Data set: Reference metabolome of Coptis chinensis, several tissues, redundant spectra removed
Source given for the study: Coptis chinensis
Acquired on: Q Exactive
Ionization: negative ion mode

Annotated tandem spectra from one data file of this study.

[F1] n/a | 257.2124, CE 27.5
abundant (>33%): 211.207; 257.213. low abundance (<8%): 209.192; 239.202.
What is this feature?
Ion formula C15H29O3-; adduct and structure open. Likely class: Fatty Acyls. (p = 1.00).
Fragment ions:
- 211.207 = C14H27O- loss of CH2O2
- 257.213 = C15H29O3- (precursor)

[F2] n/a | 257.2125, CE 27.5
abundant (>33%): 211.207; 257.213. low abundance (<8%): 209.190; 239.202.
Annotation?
Ion formula C15H29O3-; adduct and structure open. Likely class: Fatty Acyls. (p = 1.00).
Fragment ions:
- 211.207 = C14H27O- loss of CH2O2
- 257.213 = C15H29O3- (precursor)

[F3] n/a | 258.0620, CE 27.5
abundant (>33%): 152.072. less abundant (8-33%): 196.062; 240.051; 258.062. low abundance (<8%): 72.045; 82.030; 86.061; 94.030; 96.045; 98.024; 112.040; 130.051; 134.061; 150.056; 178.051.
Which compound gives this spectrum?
C10H12NO7-; most likely C10H13NO7 as [M-H]-. No structure assigned. (p = 0.99).
Fragment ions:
- 94.030 = C5H4NO-
- 96.045 = C5H6NO-
- 152.072 = C8H10NO2-
- 178.051 = C9H8NO3- loss of CH4O4
- 196.062 = C9H10NO4- loss of CH2O3
- 240.051 = C10H10NO6- loss of H2O
- 258.062 = C10H12NO7- (precursor)

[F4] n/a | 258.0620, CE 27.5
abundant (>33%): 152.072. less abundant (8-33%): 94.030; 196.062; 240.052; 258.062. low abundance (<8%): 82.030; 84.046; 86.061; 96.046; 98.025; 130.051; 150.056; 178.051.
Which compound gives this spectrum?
C10H12NO7-; most likely C10H13NO7 as [M-H]-. No structure assigned. (p = 0.99).
Fragment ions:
- 82.030 = C4H4NO-
- 94.030 = C5H4NO-
- 96.046 = C5H6NO-
- 152.072 = C8H10NO2-
- 178.051 = C9H8NO3- loss of CH4O4
- 196.062 = C9H10NO4- loss of CH2O3
- 240.052 = C10H10NO6- loss of H2O
- 258.062 = C10H12NO7- (precursor)

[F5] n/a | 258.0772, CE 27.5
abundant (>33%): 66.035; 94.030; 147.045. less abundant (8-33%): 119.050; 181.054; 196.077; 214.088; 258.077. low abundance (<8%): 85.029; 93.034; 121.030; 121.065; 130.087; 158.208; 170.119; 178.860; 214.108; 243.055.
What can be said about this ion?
Ion formula C14H12NO4-; adduct and structure open. (p = 0.99).
Fragment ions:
- 66.035 = C4H4N-
- 94.030 = C5H4NO-
- 119.050 = C8H7O-
- 121.030 = C7H5O2-
- 147.045 = C9H7O2-
- 181.054 = C12H7NO-•
- 196.077 = C13H10NO- loss of CH2O3
- 214.088 = C13H12NO2- loss of CO2
- 258.077 = C14H12NO4- (precursor)

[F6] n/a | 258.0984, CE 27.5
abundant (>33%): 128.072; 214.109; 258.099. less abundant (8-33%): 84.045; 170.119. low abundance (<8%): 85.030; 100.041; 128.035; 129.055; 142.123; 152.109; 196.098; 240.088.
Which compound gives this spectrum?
Best ion formula, uncertain: C11H16NO6-. (p = 0.52).
Fragment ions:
- 84.045 = C4H6NO-
- 100.041 = C4H6NO2-
- 128.072 = C6H10NO2-
- 129.055 = C6H9O3-
- 170.119 = C9H16NO2- loss of C2O4
- 196.098 = C10H14NO3- loss of CH2O3
- 214.109 = C10H16NO4- loss of CO2
- 240.088 = C11H14NO5- loss of H2O
- 258.099 = C11H16NO6- (precursor)
Ranked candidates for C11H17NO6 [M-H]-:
- 2-(oxane-2-carbonylamino)pentanedioic acid, O=C(O)CCC(NC(=O)C1CCCCO1)C(=O)O, p=0.05
- O=C(O)CCC(C(=O)O)N1CCCCC1C(=O)O (in silico), p=0.04
- 2-[(2-methyloxolane-2-carbonyl)amino]pentanedioic acid, CC1(C(=O)NC(CCC(=O)O)C(=O)O)CCCO1, p=0.04
- something else, p=0.87

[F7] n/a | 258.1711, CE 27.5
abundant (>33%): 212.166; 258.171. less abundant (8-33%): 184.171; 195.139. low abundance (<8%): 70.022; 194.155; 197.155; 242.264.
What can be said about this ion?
Ion formula C13H24NO4-; adduct and structure open. (p = 0.99).
Fragment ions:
- 184.171 = C11H22NO- loss of C2H2O3
- 194.155 = C12H20NO- loss of CH2O2 + H2O
- 195.139 = C12H19O2- loss of CH5NO2
- 197.155 = C12H21O2- loss of CH3NO2
- 212.166 = C12H22NO2- loss of CH2O2
- 258.171 = C13H24NO4- (precursor)

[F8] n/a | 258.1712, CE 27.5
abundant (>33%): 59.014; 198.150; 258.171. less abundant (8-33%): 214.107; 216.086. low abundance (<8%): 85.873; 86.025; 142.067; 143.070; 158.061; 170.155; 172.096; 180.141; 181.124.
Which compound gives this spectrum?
Ion formula C13H24NO4-; adduct and structure open. (p = 0.93).
Fragment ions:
- 59.014 = C2H3O2-
- 170.155 = C10H20NO- loss of C3H4O3
- 198.150 = C11H20NO2- loss of C2H4O2
- 258.171 = C13H24NO4- (precursor)
